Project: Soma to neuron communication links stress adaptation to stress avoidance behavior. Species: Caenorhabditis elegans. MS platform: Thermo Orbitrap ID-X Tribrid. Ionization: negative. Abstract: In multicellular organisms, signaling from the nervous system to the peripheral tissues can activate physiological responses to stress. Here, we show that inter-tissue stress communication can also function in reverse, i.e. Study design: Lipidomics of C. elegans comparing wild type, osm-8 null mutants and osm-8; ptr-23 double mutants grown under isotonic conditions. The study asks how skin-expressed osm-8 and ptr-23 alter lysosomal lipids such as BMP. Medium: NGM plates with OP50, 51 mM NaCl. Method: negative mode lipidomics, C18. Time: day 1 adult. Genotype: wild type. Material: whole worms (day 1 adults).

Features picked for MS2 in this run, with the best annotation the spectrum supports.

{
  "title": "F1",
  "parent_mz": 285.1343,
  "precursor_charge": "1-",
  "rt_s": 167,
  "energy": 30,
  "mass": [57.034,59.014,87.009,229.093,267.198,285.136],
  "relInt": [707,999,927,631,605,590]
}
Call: The ion is C14H21O6-. Estimated probability 0.92.
Assigned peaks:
- 57.034: C3H5O-
- 59.014: C2H3O2-
- 87.009: C3H3O3-
- 285.136: C14H21O6- (precursor)

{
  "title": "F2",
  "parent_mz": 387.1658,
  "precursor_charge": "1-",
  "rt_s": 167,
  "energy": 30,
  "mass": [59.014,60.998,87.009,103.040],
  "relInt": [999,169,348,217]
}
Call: The ion is C18H27O9-. Estimated probability 0.91.
Assigned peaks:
- 59.014: C2H3O2-
- 87.009: C3H3O3-
- 103.040: C4H7O3-

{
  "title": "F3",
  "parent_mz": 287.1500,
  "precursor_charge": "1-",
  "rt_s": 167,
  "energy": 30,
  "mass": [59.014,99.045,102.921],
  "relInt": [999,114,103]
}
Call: The ion is C14H23O6-. Estimated probability 0.97.
Assigned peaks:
- 59.014: C2H3O2-
- 99.045: C5H7O2-

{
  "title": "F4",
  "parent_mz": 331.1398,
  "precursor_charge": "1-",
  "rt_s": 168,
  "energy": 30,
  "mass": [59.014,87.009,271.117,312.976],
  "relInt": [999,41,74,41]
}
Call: The ion is C15H23O8-. Estimated probability 0.99.
Assigned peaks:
- 59.014: C2H3O2-
- 87.009: C3H3O3-

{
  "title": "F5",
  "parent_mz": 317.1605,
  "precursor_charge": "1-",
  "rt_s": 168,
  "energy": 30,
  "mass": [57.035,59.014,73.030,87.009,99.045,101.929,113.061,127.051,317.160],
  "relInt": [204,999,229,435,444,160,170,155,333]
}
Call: The ion is C15H25O7-. Estimated probability 0.92.
Assigned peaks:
- 57.035: C3H5O-
- 59.014: C2H3O2-
- 73.030: C3H5O2-
- 87.009: C3H3O3-
- 99.045: C5H7O2-
- 113.061: C6H9O2-
- 317.160: C15H25O7- (precursor)

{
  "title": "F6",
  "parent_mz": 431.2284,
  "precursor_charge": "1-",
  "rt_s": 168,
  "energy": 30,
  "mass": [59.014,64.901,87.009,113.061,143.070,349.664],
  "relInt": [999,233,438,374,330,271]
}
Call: The ion is C21H35O9-. Estimated probability 0.95.
Assigned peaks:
- 59.014: C2H3O2-
- 87.009: C3H3O3-
- 113.061: C6H9O2-

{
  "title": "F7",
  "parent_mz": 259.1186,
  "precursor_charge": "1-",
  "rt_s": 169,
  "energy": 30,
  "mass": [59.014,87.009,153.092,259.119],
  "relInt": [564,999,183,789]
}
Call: The ion is C12H19O6-. Estimated probability 0.99.
Assigned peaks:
- 59.014: C2H3O2-
- 87.009: C3H3O3-
- 153.092: C9H13O2-
- 259.119: C12H19O6- (precursor)

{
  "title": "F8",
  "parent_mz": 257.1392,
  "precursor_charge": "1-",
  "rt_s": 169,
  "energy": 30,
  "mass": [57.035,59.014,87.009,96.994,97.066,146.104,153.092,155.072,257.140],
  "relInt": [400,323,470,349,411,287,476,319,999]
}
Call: The ion is C13H21O5-. Estimated probability 1.00.
Assigned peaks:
- 57.035: C3H5O-
- 59.014: C2H3O2-
- 87.009: C3H3O3-
- 96.994: C4HO3-
- 97.066: C6H9O-
- 153.092: C9H13O2-
- 155.072: C8H11O3-
- 257.140: C13H21O5- (precursor)

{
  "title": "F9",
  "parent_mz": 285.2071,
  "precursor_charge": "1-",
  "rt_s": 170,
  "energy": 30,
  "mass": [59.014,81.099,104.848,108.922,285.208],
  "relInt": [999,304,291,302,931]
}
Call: The ion is C16H29O4-. Estimated probability 0.92.
Assigned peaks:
- 59.014: C2H3O2-
- 285.208: C16H29O4- (precursor)

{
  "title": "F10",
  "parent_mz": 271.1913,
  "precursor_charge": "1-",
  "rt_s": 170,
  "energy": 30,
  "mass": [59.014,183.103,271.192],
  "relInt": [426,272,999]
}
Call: The ion is C15H27O4-. Estimated probability 1.00.
Assigned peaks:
- 59.014: C2H3O2-
- 183.103: C10H15O3- loss of C5H12O
- 271.192: C15H27O4- (precursor)

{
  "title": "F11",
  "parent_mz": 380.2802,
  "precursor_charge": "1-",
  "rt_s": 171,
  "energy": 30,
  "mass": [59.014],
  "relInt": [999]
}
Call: The ion is C22H38NO4-. Estimated probability 0.94.
Assigned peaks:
- 59.014: C2H3O2-

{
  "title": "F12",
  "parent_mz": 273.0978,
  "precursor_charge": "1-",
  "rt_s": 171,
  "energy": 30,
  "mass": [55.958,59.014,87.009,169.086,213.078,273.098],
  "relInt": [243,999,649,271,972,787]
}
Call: The ion is C12H17O7-. Estimated probability 0.99.
Assigned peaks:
- 59.014: C2H3O2-
- 87.009: C3H3O3-
- 169.086: C9H13O3-
- 273.098: C12H17O7- (precursor)

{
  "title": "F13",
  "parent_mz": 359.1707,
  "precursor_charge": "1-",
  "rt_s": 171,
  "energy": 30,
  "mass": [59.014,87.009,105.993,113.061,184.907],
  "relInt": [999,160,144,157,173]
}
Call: The ion is C17H27O8-. Estimated probability 0.96.
Assigned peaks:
- 59.014: C2H3O2-
- 87.009: C3H3O3-
- 113.061: C6H9O2-

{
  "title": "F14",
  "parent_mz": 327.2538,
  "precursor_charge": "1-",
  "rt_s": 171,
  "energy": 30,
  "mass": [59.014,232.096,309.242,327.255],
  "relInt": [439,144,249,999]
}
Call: The ion is C19H35O4-. Estimated probability 0.99.
Assigned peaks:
- 59.014: C2H3O2-
- 327.255: C19H35O4- (precursor)

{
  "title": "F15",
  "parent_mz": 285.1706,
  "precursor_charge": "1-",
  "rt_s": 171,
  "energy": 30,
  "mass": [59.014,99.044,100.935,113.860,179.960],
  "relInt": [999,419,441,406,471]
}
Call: The ion is C15H25O5-. Estimated probability 0.91.
Assigned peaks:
- 59.014: C2H3O2-
- 99.044: C5H7O2-

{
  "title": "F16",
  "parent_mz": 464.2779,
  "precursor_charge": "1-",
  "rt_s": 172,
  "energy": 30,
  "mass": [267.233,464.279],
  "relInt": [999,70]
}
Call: Lipid: LPE 17:1 (C22H44NO7P, [M-H]-).
Assigned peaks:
- 267.233: C17H31O2-
- 464.279: C22H43NO7P- (precursor)

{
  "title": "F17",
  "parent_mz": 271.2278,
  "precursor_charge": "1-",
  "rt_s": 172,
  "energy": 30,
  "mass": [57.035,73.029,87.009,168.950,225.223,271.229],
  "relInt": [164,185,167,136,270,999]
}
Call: The ion is C16H31O3-. Estimated probability 0.97.
Assigned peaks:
- 57.035: C3H5O-
- 73.029: C3H5O2-
- 87.009: C3H3O3-
- 225.223: C15H29O- loss of CH2O2
- 271.229: C16H31O3- (precursor)

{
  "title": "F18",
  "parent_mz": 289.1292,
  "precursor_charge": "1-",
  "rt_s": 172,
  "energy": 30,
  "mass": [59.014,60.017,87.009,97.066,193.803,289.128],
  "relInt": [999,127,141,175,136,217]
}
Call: The ion is C13H21O7-. Estimated probability 0.91.
Assigned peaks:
- 59.014: C2H3O2-
- 87.009: C3H3O3-
- 97.066: C6H9O-
- 289.128: C13H21O7- (precursor)
